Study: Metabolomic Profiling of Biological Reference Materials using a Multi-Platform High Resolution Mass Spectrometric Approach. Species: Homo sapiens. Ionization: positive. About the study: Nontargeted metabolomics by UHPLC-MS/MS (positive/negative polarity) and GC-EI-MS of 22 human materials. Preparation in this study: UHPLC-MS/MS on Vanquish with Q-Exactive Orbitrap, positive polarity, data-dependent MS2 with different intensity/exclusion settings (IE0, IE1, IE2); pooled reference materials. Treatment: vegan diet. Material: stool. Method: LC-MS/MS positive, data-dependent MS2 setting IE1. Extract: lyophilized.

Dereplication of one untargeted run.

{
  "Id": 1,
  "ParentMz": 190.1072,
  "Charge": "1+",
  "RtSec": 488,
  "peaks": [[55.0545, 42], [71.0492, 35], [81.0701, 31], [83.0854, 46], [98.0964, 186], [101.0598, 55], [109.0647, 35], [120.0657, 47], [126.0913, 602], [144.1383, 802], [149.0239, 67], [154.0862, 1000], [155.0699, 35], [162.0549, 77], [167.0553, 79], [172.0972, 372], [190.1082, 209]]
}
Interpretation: The ion is C8H16NO4+. Class: Carboxylic acids and derivatives.
Peak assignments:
190.1082: precursor
172.0972: C8H14NO3+ loss of H2O
154.0862: C8H12NO2+ loss of 2 H2O
126.0913: C7H12NO+ loss of CH2O2 + H2O
120.0657: C4H10NO3+ loss of C4H6O
101.0598: C5H9O2+ loss of C3H7NO2
98.0964: C6H12N+ loss of C2H4O4
83.0854: C6H11+ loss of C2H5NO4
55.0545: C4H7+ loss of C4H9NO4

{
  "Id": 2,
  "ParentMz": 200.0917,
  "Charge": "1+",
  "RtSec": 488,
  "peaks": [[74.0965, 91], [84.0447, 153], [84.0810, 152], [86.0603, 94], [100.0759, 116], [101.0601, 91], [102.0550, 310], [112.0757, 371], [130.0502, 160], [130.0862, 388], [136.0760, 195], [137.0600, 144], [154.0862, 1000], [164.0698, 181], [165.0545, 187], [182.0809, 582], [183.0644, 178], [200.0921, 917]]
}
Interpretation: The ion is C9H14NO4+.
Peak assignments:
200.0921: precursor
183.0644: C9H11O4+ loss of NH3
182.0809: C9H12NO3+ loss of H2O
165.0545: C9H9O3+ loss of H2O + NH3
164.0698: C9H10NO2+ loss of 2 H2O
154.0862: C8H12NO2+ loss of CH2O2
137.0600: C8H9O2+ loss of CH5NO2
136.0760: C8H10NO+ loss of CH2O2 + H2O
130.0862: C6H12NO2+ loss of C3H2O2
130.0502: C5H8NO3+ loss of C4H6O
112.0757: C6H10NO+ loss of C3H4O3
102.0550: C4H8NO2+ loss of C5H6O2
101.0601: C5H9O2+ loss of C4H5NO2
100.0759: C5H10NO+ loss of C4H4O3
86.0603: C4H8NO+ loss of C5H6O3
84.0810: C5H10N+ loss of C4H4O4
84.0447: C4H6NO+ loss of C5H8O3

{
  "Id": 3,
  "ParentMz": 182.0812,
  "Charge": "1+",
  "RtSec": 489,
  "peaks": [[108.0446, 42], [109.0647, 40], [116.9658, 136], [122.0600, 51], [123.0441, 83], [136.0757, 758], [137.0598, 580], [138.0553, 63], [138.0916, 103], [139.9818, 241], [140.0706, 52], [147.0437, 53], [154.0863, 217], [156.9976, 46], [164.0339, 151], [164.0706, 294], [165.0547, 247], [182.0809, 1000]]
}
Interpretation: The ion is C9H12NO3+. Class: Carboxylic acids and derivatives.
Peak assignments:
182.0809: precursor
165.0547: C9H9O3+ loss of NH3
164.0706: C9H10NO2+ loss of H2O
154.0863: C8H12NO2+ loss of CO
147.0437: C9H7O2+ loss of H2O + NH3
140.0706: C7H10NO2+ loss of C2H2O
138.0916: C8H12NO+ loss of CO2
138.0553: C7H8NO2+ loss of C2H4O
137.0598: C8H9O2+ loss of CH3NO
136.0757: C8H10NO+ loss of CH2O2
123.0441: C7H7O2+ loss of C2H5NO
122.0600: C7H8NO+ loss of C2H4O2
109.0647: C7H9O+ loss of C2H3NO2
108.0446: C6H6NO+ loss of C3H6O2

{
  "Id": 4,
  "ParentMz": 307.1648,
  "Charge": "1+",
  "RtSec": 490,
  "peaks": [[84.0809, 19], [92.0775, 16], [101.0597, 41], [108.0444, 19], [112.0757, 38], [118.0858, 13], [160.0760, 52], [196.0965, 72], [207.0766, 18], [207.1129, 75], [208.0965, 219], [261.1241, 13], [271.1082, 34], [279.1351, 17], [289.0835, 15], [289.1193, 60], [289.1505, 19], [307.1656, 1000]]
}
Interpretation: The ion is best explained as C16H23N2O4+.
Peak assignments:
307.1656: precursor
261.1241: C14H17N2O3+ loss of C2H6O
208.0965: C11H14NO3+ loss of C5H9NO
207.1129: C11H15N2O2+ loss of C5H8O2
207.0766: C10H11N2O3+ loss of C6H12O
196.0965: C10H14NO3+ loss of C6H9NO
160.0760: C10H10NO+ loss of C6H13NO3
118.0858: C5H12NO2+ loss of C11H11NO2
112.0757: C6H10NO+ loss of C10H13NO3
108.0444: C6H6NO+ loss of C10H17NO3
101.0597: C5H9O2+
84.0809: C5H10N+

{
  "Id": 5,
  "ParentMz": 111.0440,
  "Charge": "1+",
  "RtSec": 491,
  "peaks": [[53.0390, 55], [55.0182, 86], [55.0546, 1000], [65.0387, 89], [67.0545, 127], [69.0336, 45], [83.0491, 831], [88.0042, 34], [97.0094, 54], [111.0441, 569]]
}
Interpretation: The ion is C6H7O2+. May be an in-source fragment.
Peak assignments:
111.0441: precursor
83.0491: C5H7O+ loss of CO
69.0336: C4H5O+ loss of C2H2O
67.0545: C5H7+ loss of CO2
65.0387: C5H5+ loss of CH2O2
55.0546: C4H7+ loss of C2O2
55.0182: C3H3O+ loss of C3H4O
53.0390: C4H5+ loss of C2H2O2

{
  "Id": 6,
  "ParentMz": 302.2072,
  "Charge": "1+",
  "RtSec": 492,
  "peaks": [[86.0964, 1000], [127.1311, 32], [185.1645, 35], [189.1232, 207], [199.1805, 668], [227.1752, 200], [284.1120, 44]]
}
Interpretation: C14H28N3O4+; most likely C14H27N3O4 as [M+H]+. No structure assigned.
Peak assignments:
227.1752: C12H23N2O2+ loss of C2H5NO2
199.1805: C11H23N2O+ loss of C3H5NO3
189.1232: C8H17N2O3+ loss of C6H11NO
86.0964: C5H12N+

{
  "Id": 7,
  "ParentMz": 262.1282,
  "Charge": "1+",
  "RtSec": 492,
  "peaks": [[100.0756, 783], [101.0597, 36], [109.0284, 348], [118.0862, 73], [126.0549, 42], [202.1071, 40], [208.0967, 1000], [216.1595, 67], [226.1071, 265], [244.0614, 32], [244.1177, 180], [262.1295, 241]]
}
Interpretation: C11H20NO6+; most likely C11H19NO6 as [M+H]+. No structure assigned.
Structure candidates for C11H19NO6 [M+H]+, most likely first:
CC(O)(CC(=O)O)CC(=O)NCCCCC(=O)O (in silico): 14%
none of these: 86%
Peak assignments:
262.1295: precursor
244.1177: C11H18NO5+ loss of H2O
226.1071: C11H16NO4+ loss of 2 H2O
208.0967: C11H14NO3+ loss of 3 H2O
202.1071: C9H16NO4+ loss of C2H4O2
126.0549: C6H8NO2+ loss of C5H12O4
118.0862: C5H12NO2+ loss of C6H8O4
109.0284: C6H5O2+ loss of C5H15NO4
100.0756: C5H10NO+ loss of C6H10O5

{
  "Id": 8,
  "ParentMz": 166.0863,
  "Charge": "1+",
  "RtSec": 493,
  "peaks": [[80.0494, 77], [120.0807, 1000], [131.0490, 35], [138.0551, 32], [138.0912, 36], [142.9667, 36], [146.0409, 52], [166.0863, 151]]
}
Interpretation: The ion is C9H12NO2+. Class: Carboxylic acids and derivatives. May be an in-source fragment.
Peak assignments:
166.0863: precursor
120.0807: C8H10N+ loss of CH2O2
80.0494: C5H6N+ loss of C4H6O2

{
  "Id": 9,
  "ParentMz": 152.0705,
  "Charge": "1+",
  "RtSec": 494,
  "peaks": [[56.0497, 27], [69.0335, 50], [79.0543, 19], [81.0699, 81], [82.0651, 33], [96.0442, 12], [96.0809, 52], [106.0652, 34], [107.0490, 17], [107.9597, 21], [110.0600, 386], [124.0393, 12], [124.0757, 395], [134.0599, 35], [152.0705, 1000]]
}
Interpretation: The ion is C8H10NO2+.
Peak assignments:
152.0705: precursor
134.0599: C8H8NO+ loss of H2O
124.0757: C7H10NO+ loss of CO
110.0600: C6H8NO+ loss of C2H2O
107.0490: C7H7O+ loss of CH3NO
106.0652: C7H8N+ loss of CH2O2
96.0809: C6H10N+ loss of C2O2
82.0651: C5H8N+ loss of C3H2O2
81.0699: C6H9+ loss of C2HNO2
79.0543: C6H7+ loss of C2H3NO2
69.0335: C4H5O+ loss of C4H5NO
56.0497: C3H6N+ loss of C5H4O2

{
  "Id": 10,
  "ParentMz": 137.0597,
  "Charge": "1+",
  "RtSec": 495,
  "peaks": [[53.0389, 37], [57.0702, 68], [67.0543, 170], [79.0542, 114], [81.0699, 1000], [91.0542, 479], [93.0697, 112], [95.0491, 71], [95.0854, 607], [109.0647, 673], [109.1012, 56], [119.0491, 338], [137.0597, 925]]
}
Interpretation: The ion is C8H9O2+.
Structure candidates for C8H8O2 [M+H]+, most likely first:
3-ethylcyclohexa-3,5-diene-1,2-dione, CCC1=CC=CC(=O)C1=O: 10%
4-ethylcyclohexa-3,5-diene-1,2-dione, CCC1=CC(=O)C(=O)C=C1: 6%
CC(O)=C1C=CC=CC1=O: 4%
2-hydroxy-3-methylcyclohepta-2,4,6-trien-1-one, Cc1ccccc(=O)c1O: 4%
none of these: 76%
Peak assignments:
137.0597: precursor
119.0491: C8H7O+ loss of H2O
109.0647: C7H9O+ loss of CO
95.0491: C6H7O+ loss of C2H2O
93.0697: C7H9+ loss of CO2
91.0542: C7H7+ loss of CH2O2
81.0699: C6H9+ loss of C2O2
79.0542: C6H7+ loss of C2H2O2
67.0543: C5H7+ loss of C3H2O2

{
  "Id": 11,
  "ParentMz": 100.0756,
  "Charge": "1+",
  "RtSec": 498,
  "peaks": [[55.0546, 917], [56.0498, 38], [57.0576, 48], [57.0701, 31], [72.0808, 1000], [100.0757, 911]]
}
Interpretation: The ion is C5H10NO+.
Peak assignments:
100.0757: precursor
72.0808: C4H10N+ loss of CO
55.0546: C4H7+ loss of CH3NO

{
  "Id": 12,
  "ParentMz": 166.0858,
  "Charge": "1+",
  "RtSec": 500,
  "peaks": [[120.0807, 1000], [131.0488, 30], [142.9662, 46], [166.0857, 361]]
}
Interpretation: The ion is C9H12NO2+.
Peak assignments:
166.0857: precursor
120.0807: C8H10N+ loss of CH2O2
